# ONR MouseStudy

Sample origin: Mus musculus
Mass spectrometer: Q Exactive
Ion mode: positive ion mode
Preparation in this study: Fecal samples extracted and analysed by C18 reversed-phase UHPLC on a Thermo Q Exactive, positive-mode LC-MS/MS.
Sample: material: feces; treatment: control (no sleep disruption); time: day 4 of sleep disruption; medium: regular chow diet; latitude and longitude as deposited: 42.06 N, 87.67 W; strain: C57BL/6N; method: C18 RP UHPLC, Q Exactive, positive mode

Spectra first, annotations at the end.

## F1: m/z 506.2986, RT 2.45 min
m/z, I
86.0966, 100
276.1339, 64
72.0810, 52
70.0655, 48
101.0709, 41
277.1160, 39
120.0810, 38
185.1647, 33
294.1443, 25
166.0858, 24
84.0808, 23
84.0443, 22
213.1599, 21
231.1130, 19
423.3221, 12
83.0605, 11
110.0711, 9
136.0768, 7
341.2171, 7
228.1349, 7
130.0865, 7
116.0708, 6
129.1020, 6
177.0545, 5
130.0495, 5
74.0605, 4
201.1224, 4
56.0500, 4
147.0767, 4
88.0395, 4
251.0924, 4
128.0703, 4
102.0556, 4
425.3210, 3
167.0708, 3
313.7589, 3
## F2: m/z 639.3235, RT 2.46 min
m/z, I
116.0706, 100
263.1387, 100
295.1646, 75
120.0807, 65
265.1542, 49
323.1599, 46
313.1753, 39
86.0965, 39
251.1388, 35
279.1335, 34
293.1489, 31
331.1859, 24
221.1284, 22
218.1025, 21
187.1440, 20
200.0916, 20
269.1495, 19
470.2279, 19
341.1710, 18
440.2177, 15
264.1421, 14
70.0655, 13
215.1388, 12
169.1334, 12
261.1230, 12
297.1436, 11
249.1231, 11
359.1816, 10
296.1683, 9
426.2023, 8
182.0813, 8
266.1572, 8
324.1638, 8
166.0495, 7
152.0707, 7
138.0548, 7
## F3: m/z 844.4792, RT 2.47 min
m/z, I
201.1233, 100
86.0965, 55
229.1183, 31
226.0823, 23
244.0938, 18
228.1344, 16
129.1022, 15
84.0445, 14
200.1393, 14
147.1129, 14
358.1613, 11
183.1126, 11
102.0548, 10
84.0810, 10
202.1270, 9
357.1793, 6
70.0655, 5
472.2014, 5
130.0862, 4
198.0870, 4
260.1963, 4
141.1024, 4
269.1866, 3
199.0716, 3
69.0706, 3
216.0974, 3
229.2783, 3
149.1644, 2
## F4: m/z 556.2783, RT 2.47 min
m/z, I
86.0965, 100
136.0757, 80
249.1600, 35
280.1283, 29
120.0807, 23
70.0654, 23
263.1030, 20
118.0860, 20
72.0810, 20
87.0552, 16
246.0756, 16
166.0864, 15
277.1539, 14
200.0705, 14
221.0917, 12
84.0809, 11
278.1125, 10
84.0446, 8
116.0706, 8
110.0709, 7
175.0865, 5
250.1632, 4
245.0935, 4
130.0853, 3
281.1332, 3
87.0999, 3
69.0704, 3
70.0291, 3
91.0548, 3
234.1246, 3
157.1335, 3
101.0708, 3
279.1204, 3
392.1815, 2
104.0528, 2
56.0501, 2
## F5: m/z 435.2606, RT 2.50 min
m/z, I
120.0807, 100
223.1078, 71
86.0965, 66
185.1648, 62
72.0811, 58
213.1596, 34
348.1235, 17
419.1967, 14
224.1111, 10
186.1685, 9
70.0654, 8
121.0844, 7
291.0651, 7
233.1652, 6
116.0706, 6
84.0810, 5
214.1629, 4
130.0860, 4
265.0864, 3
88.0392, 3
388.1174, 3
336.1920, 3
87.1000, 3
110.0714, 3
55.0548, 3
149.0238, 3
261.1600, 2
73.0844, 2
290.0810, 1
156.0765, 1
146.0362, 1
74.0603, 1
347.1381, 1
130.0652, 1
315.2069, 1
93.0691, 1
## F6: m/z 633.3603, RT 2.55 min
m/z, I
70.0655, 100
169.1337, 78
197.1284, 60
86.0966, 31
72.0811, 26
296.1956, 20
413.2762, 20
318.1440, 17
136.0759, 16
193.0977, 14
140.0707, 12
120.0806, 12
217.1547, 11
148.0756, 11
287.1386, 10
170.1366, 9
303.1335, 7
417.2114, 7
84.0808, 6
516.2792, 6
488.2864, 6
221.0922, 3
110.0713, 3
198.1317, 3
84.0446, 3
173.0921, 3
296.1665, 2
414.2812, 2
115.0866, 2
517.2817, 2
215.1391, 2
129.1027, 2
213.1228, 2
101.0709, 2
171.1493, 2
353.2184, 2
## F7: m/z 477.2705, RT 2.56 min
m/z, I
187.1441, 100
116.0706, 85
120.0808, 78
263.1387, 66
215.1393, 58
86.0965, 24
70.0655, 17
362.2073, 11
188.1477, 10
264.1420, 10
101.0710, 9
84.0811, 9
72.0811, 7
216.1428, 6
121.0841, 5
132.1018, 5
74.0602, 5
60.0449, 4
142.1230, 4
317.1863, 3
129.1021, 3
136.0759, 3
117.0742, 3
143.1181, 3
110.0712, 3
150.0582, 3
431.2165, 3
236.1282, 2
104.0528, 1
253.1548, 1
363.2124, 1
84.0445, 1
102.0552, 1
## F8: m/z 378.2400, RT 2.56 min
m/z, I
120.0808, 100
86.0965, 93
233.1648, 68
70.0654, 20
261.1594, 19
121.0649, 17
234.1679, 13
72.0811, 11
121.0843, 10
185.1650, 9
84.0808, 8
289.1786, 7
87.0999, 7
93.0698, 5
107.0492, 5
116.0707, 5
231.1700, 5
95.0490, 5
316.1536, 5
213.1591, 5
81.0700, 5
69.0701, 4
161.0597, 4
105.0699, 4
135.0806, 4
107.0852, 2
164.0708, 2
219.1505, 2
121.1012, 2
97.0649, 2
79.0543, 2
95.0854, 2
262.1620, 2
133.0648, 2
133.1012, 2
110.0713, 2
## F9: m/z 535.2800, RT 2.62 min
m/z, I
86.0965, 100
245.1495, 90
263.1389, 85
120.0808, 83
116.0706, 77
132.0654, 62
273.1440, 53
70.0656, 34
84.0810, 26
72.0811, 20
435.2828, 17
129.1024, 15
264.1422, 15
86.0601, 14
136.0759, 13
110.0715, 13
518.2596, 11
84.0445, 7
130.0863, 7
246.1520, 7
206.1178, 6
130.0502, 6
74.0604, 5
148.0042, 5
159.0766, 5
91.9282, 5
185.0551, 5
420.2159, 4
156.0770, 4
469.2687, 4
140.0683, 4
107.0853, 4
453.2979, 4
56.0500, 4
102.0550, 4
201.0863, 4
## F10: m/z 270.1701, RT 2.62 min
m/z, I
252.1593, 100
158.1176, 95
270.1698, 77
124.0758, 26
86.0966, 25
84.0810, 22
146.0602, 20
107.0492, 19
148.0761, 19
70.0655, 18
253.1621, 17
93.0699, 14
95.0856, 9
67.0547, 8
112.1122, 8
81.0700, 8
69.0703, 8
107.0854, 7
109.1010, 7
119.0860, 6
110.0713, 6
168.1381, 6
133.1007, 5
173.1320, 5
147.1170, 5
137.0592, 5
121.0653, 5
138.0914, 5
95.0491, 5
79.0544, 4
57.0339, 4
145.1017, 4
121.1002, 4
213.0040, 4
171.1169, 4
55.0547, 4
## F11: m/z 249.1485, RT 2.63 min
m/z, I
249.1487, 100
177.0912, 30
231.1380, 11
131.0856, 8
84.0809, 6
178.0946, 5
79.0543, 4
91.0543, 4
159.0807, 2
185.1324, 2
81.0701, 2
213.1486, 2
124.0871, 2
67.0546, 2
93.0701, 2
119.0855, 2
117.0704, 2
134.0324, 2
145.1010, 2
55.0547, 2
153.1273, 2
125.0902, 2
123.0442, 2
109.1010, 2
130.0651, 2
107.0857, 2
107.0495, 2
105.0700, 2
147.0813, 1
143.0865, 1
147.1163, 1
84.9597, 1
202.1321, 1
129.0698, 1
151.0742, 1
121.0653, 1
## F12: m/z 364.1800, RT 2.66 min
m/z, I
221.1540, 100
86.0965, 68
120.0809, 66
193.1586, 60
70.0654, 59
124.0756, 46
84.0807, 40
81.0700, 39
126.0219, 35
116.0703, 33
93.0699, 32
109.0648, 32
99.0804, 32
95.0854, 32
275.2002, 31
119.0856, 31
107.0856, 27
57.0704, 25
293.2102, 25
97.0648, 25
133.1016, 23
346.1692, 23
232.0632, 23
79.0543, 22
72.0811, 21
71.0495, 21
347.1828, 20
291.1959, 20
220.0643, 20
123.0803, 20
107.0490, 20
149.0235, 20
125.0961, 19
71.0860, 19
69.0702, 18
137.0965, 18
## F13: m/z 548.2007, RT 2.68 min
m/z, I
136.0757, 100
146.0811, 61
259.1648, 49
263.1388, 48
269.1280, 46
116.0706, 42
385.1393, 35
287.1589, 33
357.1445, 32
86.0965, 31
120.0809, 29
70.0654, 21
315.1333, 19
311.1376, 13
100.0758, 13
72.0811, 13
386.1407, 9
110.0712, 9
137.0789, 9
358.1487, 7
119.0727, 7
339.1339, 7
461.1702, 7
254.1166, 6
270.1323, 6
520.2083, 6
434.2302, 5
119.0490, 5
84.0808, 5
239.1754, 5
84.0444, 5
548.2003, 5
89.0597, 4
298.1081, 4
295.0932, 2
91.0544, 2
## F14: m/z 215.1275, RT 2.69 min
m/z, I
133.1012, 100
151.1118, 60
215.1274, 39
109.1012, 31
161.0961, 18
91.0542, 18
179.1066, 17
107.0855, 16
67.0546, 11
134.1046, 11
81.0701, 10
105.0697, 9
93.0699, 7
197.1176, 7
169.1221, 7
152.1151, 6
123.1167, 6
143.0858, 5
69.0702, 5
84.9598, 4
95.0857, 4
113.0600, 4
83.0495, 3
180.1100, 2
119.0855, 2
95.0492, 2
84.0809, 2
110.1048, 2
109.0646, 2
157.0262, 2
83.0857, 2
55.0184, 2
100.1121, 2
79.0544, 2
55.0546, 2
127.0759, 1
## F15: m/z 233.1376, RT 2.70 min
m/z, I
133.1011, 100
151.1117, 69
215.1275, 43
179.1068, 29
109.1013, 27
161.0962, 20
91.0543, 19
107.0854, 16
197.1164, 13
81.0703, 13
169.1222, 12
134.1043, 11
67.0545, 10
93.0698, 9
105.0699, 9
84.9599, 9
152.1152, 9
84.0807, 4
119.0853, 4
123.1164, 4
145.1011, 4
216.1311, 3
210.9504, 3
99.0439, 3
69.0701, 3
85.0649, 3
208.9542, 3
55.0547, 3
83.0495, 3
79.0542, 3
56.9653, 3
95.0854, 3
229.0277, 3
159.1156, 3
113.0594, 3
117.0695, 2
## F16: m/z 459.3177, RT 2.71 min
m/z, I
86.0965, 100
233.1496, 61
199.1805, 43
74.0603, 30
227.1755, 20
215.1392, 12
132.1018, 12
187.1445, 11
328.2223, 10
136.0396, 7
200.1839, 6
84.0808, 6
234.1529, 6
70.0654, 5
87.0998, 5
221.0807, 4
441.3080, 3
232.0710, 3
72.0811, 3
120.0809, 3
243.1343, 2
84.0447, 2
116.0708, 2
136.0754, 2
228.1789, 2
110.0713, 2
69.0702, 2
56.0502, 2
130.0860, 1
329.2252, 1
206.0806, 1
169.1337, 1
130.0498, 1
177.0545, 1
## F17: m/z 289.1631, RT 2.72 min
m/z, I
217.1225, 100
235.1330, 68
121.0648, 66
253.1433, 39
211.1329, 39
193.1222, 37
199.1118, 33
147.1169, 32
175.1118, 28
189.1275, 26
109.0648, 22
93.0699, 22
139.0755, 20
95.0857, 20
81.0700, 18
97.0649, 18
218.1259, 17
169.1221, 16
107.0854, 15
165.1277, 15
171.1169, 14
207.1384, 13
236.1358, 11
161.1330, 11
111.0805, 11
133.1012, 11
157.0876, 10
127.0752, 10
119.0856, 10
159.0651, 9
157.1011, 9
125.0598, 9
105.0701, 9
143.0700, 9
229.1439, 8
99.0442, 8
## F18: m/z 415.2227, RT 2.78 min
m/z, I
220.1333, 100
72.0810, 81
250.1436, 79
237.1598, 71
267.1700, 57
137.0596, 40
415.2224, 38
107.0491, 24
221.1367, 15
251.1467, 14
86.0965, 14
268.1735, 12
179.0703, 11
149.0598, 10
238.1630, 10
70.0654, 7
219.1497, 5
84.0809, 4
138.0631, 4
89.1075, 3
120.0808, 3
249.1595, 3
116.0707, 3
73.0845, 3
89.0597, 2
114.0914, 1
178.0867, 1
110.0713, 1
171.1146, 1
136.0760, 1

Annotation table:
F1 (506.2986): Ion C25H40N5O6+, likely [M+H]+ of C25H39N5O6; structure open. Class: Polypeptides.
Peaks:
- 56.0500 C3H6N+
- 70.0655 C4H8N+
- 72.0810 C4H10N+
- 74.0605 C3H8NO+
- 83.0605 C4H7N2+
- 84.0443 C4H6NO+
- 84.0808 C5H10N+
- 86.0966 C5H12N+
- 101.0709 C4H9N2O+
- 110.0711 C5H8N3+
- 116.0708 C5H10NO2+
- 120.0810 C8H10N+
- 129.1020 C6H13N2O+
- 130.0495 C5H8NO3+
- 130.0865 C6H12NO2+
- 166.0858 C9H12NO2+
- 177.0545 C10H9O3+
- 185.1647 C10H21N2O+
- 213.1599 C11H21N2O2+
- 228.1349 C10H18N3O3+
- 231.1130 C13H15N2O2+
- 276.1339 C14H18N3O3+
- 277.1160 C9H17N4O6+
- 294.1443 C14H20N3O4+
- 341.2171 C16H29N4O4+
Candidates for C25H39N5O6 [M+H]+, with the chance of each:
- CCC(C)C(N)C(=O)NC(C(=O)NC(CCC(N)=O)C(=O)NC(Cc1ccccc1)C(=O)O)C(C)C (in silico), p=0.20
- not listed, p=0.80
F2 (639.3235): Ion C30H47N4O11+, likely [M+H]+ of C30H46N4O11; structure open. Class: Carboxylic acids and derivatives.
Peaks:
- 70.0655 C4H8N+
- 86.0965 C5H12N+
- 116.0706 C5H10NO2+
- 120.0807 C8H10N+
- 138.0548 C7H8NO2+
- 152.0707 C8H10NO2+
- 166.0495 C8H8NO3+
- 169.1334 C9H17N2O+
- 182.0813 C9H12NO3+
- 187.1440 C9H19N2O2+
- 200.0916 C9H14NO4+
- 215.1388 C10H19N2O3+
- 218.1025 C9H16NO5+
- 221.1284 C12H17N2O2+
- 249.1231 C13H17N2O3+
- 251.1388 C13H19N2O3+
- 261.1230 C14H17N2O3+
- 263.1387 C14H19N2O3+
- 265.1542 C14H21N2O3+
- 269.1495 C13H21N2O4+
- 279.1335 C14H19N2O4+
- 293.1489 C15H21N2O4+
- 295.1646 C15H23N2O4+
- 297.1436 C14H21N2O5+
- 313.1753 C15H25N2O5+
- 323.1599 C16H23N2O5+
- 331.1859 C15H27N2O6+
- 341.1710 C16H25N2O6+
- 359.1816 C16H27N2O7+
Candidates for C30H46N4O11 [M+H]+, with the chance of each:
- CC(C)CC(NC(=O)C(NCC(=O)C(O)C(O)C(O)CO)C(C)O)C(=O)NC(Cc1ccccc1)C(=O)N1CCCC1C(=O)O (in silico), p=0.18
- not listed, p=0.82
F3 (844.4792): Ion C37H66N9O13+, likely [M+H]+ of C37H65N9O13; structure open.
Peaks:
- 70.0655 C4H8N+
- 84.0445 C4H6NO+
- 84.0810 C5H10N+
- 86.0965 C5H12N+
- 102.0548 C4H8NO2+
- 129.1022 C6H13N2O+
- 130.0862 C6H12NO2+
- 147.1129 C6H15N2O2+
- 183.1126 C9H15N2O2+
- 198.0870 C8H12N3O3+
- 200.1393 C9H18N3O2+
- 201.1233 C9H17N2O3+
- 228.1344 C10H18N3O3+
- 260.1963 C12H26N3O3+
F4 (556.2783): Composition C28H38N5O7+; not identified further. Class: Polypeptides.
Peaks:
- 70.0654 C4H8N+
- 72.0810 C4H10N+
- 84.0446 C4H6NO+
- 84.0809 C5H10N+
- 86.0965 C5H12N+
- 87.0552 C3H7N2O+
- 110.0709 C5H8N3+
- 116.0706 C5H10NO2+
- 118.0860 C5H12NO2+
- 120.0807 C8H10N+
- 136.0757 C8H10NO+
- 166.0864 C9H12NO2+
- 175.0865 C10H11N2O+
- 200.0705 C12H10NO2+
- 221.0917 C11H13N2O3+
- 245.0935 C13H13N2O3+
- 246.0756 C13H12NO4+
- 249.1600 C14H21N2O2+
- 263.1030 C13H15N2O4+
- 277.1539 C15H21N2O3+
- 278.1125 C13H16N3O4+
- 280.1283 C13H18N3O4+
F5 (435.2606): Ion C22H35N4O5+, likely [M+H]+ of C22H34N4O5; structure open.
Peaks:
- 70.0654 C4H8N+
- 72.0811 C4H10N+
- 84.0810 C5H10N+
- 86.0965 C5H12N+
- 116.0706 C5H10NO2+
- 120.0807 C8H10N+
- 185.1648 C10H21N2O+
- 213.1596 C11H21N2O2+
- 223.1078 C11H15N2O3+
- 233.1652 C14H21N2O+
Candidates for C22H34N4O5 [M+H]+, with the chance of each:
- CC(C)CC(NC(=O)C(N)C(C)C)C(=O)NC(Cc1ccccc1)C(=O)NCC(=O)O (in silico), p=0.12
- CCC(C)C(NC(=O)C(N)C(C)C)C(=O)NC(Cc1ccccc1)C(=O)NCC(=O)O (in silico), p=0.03
- not listed, p=0.85
F6 (633.3603): Ion C31H49N6O8+, likely [M+H]+ of C31H48N6O8; structure open. Class: Polypeptides.
Peaks:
- 70.0655 C4H8N+
- 72.0811 C4H10N+
- 84.0808 C5H10N+
- 86.0966 C5H12N+
- 120.0806 C8H10N+
- 136.0759 C8H10NO+
- 140.0707 C7H10NO2+
- 148.0756 C9H10NO+
- 169.1337 C9H17N2O+
- 193.0977 C10H13N2O2+
- 197.1284 C10H17N2O2+
- 217.1547 C10H21N2O3+
- 287.1386 C16H19N2O3+
- 318.1440 C16H20N3O4+
- 413.2762 C20H37N4O5+
- 488.2864 C25H38N5O5+
- 516.2792 C26H38N5O6+
Candidates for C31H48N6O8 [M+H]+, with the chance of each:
- CC(C)C(NC(=O)C(NC(=O)C(NC(=O)C1CCCN1C(=O)C(Cc1ccc(O)cc1)NC(=O)CN)C(C)C)C(C)C)C(=O)O (in silico), p=0.22
- not listed, p=0.78
F7 (477.2705): Ion C24H37N4O6+, likely [M+H]+ of C24H36N4O6; structure open. Class: Polypeptides.
Peaks:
- 70.0655 C4H8N+
- 72.0811 C4H10N+
- 74.0602 C3H8NO+
- 84.0811 C5H10N+
- 86.0965 C5H12N+
- 101.0710 C4H9N2O+
- 116.0706 C5H10NO2+
- 120.0808 C8H10N+
- 132.1018 C6H14NO2+
- 187.1441 C9H19N2O2+
- 215.1393 C10H19N2O3+
- 263.1387 C14H19N2O3+
- 362.2073 C19H28N3O4+
Candidates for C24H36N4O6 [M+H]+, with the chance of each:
- CCC(C)C(NC(=O)C(N)C(C)O)C(=O)NC(Cc1ccccc1)C(=O)N1CCCC1C(=O)O (in silico), p=0.19
- CC(C)CC(NC(=O)C(N)C(C)O)C(=O)NC(Cc1ccccc1)C(=O)N1CCCC1C(=O)O (in silico), p=0.03
- not listed, p=0.78
F8 (378.2400): Ion C20H32N3O4+, likely [M+H]+ of C20H31N3O4; structure open.
Peaks:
- 69.0701 C5H9+
- 70.0654 C4H8N+
- 72.0811 C4H10N+
- 81.0700 C6H9+
- 84.0808 C5H10N+
- 86.0965 C5H12N+
- 93.0698 C7H9+
- 95.0490 C6H7O+
- 105.0699 C8H9+
- 107.0492 C7H7O+
- 116.0707 C5H10NO2+
- 120.0808 C8H10N+
- 121.0649 C8H9O+
- 135.0806 C9H11O+
- 161.0597 C10H9O2+
- 185.1650 C10H21N2O+
- 213.1591 C11H21N2O2+
- 231.1700 C11H23N2O3+
- 233.1648 C14H21N2O+
- 261.1594 C15H21N2O2+
Candidates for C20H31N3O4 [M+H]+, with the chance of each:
- Ile-Phe-Val, CCC(C)C(N)C(=O)NC(Cc1ccccc1)C(=O)NC(C(=O)O)C(C)C, p=0.23
- Leu-Phe-Val, CC(C)CC(N)C(=O)NC(Cc1ccccc1)C(=O)NC(C(=O)O)C(C)C, p=0.05
- Leu-Val-Phe, CC(C)CC(N)C(=O)NC(C(=O)NC(Cc1ccccc1)C(=O)O)C(C)C, p=0.04
- not listed, p=0.68
F9 (535.2800): Ion C26H39N4O8+, likely [M+H]+ of C26H38N4O8; structure open.
Peaks:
- 70.0656 C4H8N+
- 72.0811 C4H10N+
- 74.0604 C3H8NO+
- 84.0445 C4H6NO+
- 84.0810 C5H10N+
- 86.0601 C4H8NO+
- 86.0965 C5H12N+
- 110.0715 C5H8N3+
- 116.0706 C5H10NO2+
- 120.0808 C8H10N+
- 129.1024 C6H13N2O+
- 130.0502 C5H8NO3+
- 130.0863 C6H12NO2+
- 132.0654 C5H10NO3+
- 136.0759 C8H10NO+
- 156.0770 C6H10N3O2+
- 159.0766 C6H11N2O3+
- 185.0551 C7H9N2O4+
- 206.1178 C12H16NO2+
- 245.1495 C11H21N2O4+
- 263.1389 C14H19N2O3+
- 273.1440 C12H21N2O5+
- 435.2828 C24H39N2O5+
- 469.2687 C22H37N4O7+
F10 (270.1701): Ion C14H24NO4+, likely [M+H]+ of C14H23NO4; structure open.
Peaks:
- 57.0339 C3H5O+
- 67.0547 C5H7+
- 69.0703 C5H9+
- 70.0655 C4H8N+
- 79.0544 C6H7+
- 81.0700 C6H9+
- 84.0810 C5H10N+
- 86.0966 C5H12N+
- 93.0699 C7H9+
- 95.0491 C6H7O+
- 95.0856 C7H11+
- 107.0492 C7H7O+
- 107.0854 C8H11+
- 109.1010 C8H13+
- 112.1122 C7H14N+
- 119.0860 C9H11+
- 121.0653 C8H9O+
- 121.1002 C9H13+
- 124.0758 C7H10NO+
- 133.1007 C10H13+
- 137.0592 C8H9O2+
- 138.0914 C8H12NO+
- 145.1017 C11H13+
- 146.0602 C9H8NO+
- 147.1170 C11H15+
- 148.0761 C9H10NO+
- 158.1176 C8H16NO2+
- 168.1381 C10H18NO+
- 173.1320 C13H17+
- 252.1593 C14H22NO3+
- 270.1698 C14H24NO4+ (precursor)
F11 (249.1485): Formula only (level 4): ion C15H21O3+; adduct uncertain.
Peaks:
- 55.0547 C4H7+
- 67.0546 C5H7+
- 79.0543 C6H7+
- 81.0701 C6H9+
- 91.0543 C7H7+
- 93.0701 C7H9+
- 105.0700 C8H9+
- 107.0495 C7H7O+
- 107.0857 C8H11+
- 109.1010 C8H13+
- 117.0704 C9H9+
- 119.0855 C9H11+
- 123.0442 C7H7O2+
- 131.0856 C10H11+
- 143.0865 C11H11+
- 145.1010 C11H13+
- 147.0813 C10H11O+
- 147.1163 C11H15+
- 153.1273 C10H17O+
- 159.0807 C11H11O+
- 177.0912 C11H13O2+
- 185.1324 C14H17+
- 231.1380 C15H19O2+
- 249.1487 C15H21O3+ (precursor)
F12 (364.1800): Composition C16H30NO6S+; not identified further. This ion alone may not settle the call.
Peaks:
- 57.0704 C4H9+
- 69.0702 C5H9+
- 70.0654 C4H8N+
- 71.0495 C4H7O+
- 71.0860 C5H11+
- 72.0811 C4H10N+
- 79.0543 C6H7+
- 81.0700 C6H9+
- 84.0807 C5H10N+
- 86.0965 C5H12N+
- 93.0699 C7H9+
- 95.0854 C7H11+
- 97.0648 C6H9O+
- 99.0804 C6H11O+
- 107.0490 C7H7O+
- 107.0856 C8H11+
- 109.0648 C7H9O+
- 116.0703 C5H10NO2+
- 119.0856 C9H11+
- 120.0809 C8H10N+
- 123.0803 C8H11O+
- 124.0756 C7H10NO+
- 125.0961 C8H13O+
- 126.0219 C2H8NO3S+
- 133.1016 C10H13+
- 137.0965 C9H13O+
- 149.0235 C8H5O3+
- 193.1586 C13H21O+
- 220.0643 C8H14NO4S+
- 221.1540 C14H21O2+
- 232.0632 C9H14NO4S+
- 346.1692 C16H28NO5S+
F13 (548.2007): Ion C29H30N3O8+, likely [M+H]+ of C29H29N3O8; structure open.
Peaks:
- 70.0654 C4H8N+
- 72.0811 C4H10N+
- 84.0444 C4H6NO+
- 84.0808 C5H10N+
- 86.0965 C5H12N+
- 100.0758 C5H10NO+
- 110.0712 C5H8N3+
- 116.0706 C5H10NO2+
- 119.0490 C8H7O+
- 120.0809 C8H10N+
- 136.0757 C8H10NO+
- 146.0811 C6H12NO3+
- 254.1166 C16H16NO2+
- 263.1388 C14H19N2O3+
- 269.1280 C16H17N2O2+
- 298.1081 C17H16NO4+
- 311.1376 C18H19N2O3+
- 315.1333 C17H19N2O4+
- 339.1339 C19H19N2O4+
- 357.1445 C19H21N2O5+
- 385.1393 C20H21N2O6+
- 461.1702 C26H25N2O6+
- 520.2083 C28H30N3O7+
- 548.2003 C29H30N3O8+ (precursor)
Candidates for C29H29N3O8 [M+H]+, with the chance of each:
- CC(=O)NC1Cc2cccc(c2)Oc2cc(ccc2O)CC(C(=O)O)NC(=O)C(Cc2ccc(O)cc2)NC1=O, p=0.36
- CC(=O)NC1Cc2ccc(cc2)Oc2cc(ccc2O)CC(C(=O)O)N=C(O)C(Cc2ccc(O)cc2)N=C1O, p=0.20
- not listed, p=0.44
F14 (215.1275): Composition C11H19O4+; not identified further.
Peaks:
- 67.0546 C5H7+
- 69.0702 C5H9+
- 81.0701 C6H9+
- 91.0542 C7H7+
- 93.0699 C7H9+
- 105.0697 C8H9+
- 107.0855 C8H11+
- 109.1012 C8H13+
- 123.1167 C9H15+
- 133.1012 C10H13+
- 143.0858 C11H11+
- 151.1118 C10H15O+
- 161.0961 C11H13O+
- 169.1221 C10H17O2+
- 179.1066 C11H15O2+
- 197.1176 C11H17O3+
- 215.1274 C11H19O4+ (precursor)
F15 (233.1376): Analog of Hydroxysebacic acid (O=C(O)CCCCCCC(O)CC(=O)O); mass difference +14.0157, +CH2. So [M+H]+ of C11H20O5. The link is tentative.
Peaks:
- 67.0545 C5H7+
- 79.0542 C6H7+
- 81.0703 C6H9+
- 83.0495 C5H7O+
- 85.0649 C5H9O+
- 91.0543 C7H7+
- 93.0698 C7H9+
- 95.0854 C7H11+
- 99.0439 C5H7O2+
- 105.0699 C8H9+
- 107.0854 C8H11+
- 109.1013 C8H13+
- 113.0594 C6H9O2+
- 119.0853 C9H11+
- 123.1164 C9H15+
- 133.1011 C10H13+
- 151.1117 C10H15O+
- 161.0962 C11H13O+
- 169.1222 C10H17O2+
- 179.1068 C11H15O2+
- 197.1164 C11H17O3+
- 215.1275 C11H19O4+
F16 (459.3177): Ion C22H43N4O6+, likely [M+H]+ of C22H42N4O6; structure open. Class: Polypeptides.
Peaks:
- 70.0654 C4H8N+
- 74.0603 C3H8NO+
- 84.0808 C5H10N+
- 86.0965 C5H12N+
- 132.1018 C6H14NO2+
- 136.0396 C7H6NO2+
- 187.1445 C9H19N2O2+
- 199.1805 C11H23N2O+
- 215.1392 C10H19N2O3+
- 227.1755 C12H23N2O2+
- 233.1496 C10H21N2O4+
- 328.2223 C16H30N3O4+
F17 (289.1631): Ion C14H25O6+, likely [M+H]+ of C14H24O6; structure open.
Peaks:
- 81.0700 C6H9+
- 93.0699 C7H9+
- 95.0857 C7H11+
- 97.0649 C6H9O+
- 99.0442 C5H7O2+
- 105.0701 C8H9+
- 107.0854 C8H11+
- 109.0648 C7H9O+
- 111.0805 C7H11O+
- 119.0856 C9H11+
- 121.0648 C8H9O+
- 125.0598 C7H9O2+
- 127.0752 C7H11O2+
- 133.1012 C10H13+
- 139.0755 C8H11O2+
- 143.0700 C7H11O3+
- 147.1169 C11H15+
- 157.1011 C12H13+
- 159.0651 C7H11O4+
- 161.1330 C12H17+
- 165.1277 C11H17O+
- 169.1221 C10H17O2+
- 171.1169 C13H15+
- 175.1118 C12H15O+
- 189.1275 C13H17O+
- 193.1222 C12H17O2+
- 199.1118 C14H15O+
- 207.1384 C13H19O2+
- 211.1329 C12H19O3+
- 217.1225 C14H17O2+
- 229.1439 C12H21O4+
- 235.1330 C14H19O3+
- 253.1433 C14H21O4+
Candidates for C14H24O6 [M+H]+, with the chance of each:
- 3,10-dihydroxy-4,9-dimethyldodec-6-enedioic acid, CC(CC=CCC(C)C(O)CC(=O)O)C(O)CC(=O)O, p=0.30
- not listed, p=0.70
F18 (415.2227): Ion C23H31N2O5+, likely [M+H]+ of C23H30N2O5; structure open.
Peaks:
- 70.0654 C4H8N+
- 72.0810 C4H10N+
- 84.0809 C5H10N+
- 86.0965 C5H12N+
- 107.0491 C7H7O+
- 137.0596 C8H9O2+
- 149.0598 C9H9O2+
- 179.0703 C10H11O3+
- 219.1497 C13H19N2O+
- 220.1333 C13H18NO2+
- 237.1598 C13H21N2O2+
- 250.1436 C14H20NO3+
- 267.1700 C14H23N2O3+
- 415.2224 C23H31N2O5+ (precursor)
Candidates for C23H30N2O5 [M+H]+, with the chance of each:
- COc1cc(CCC(=O)NCCCCNC(=O)CCc2ccc(O)cc2)ccc1O (in silico), p=0.21
- not listed, p=0.79
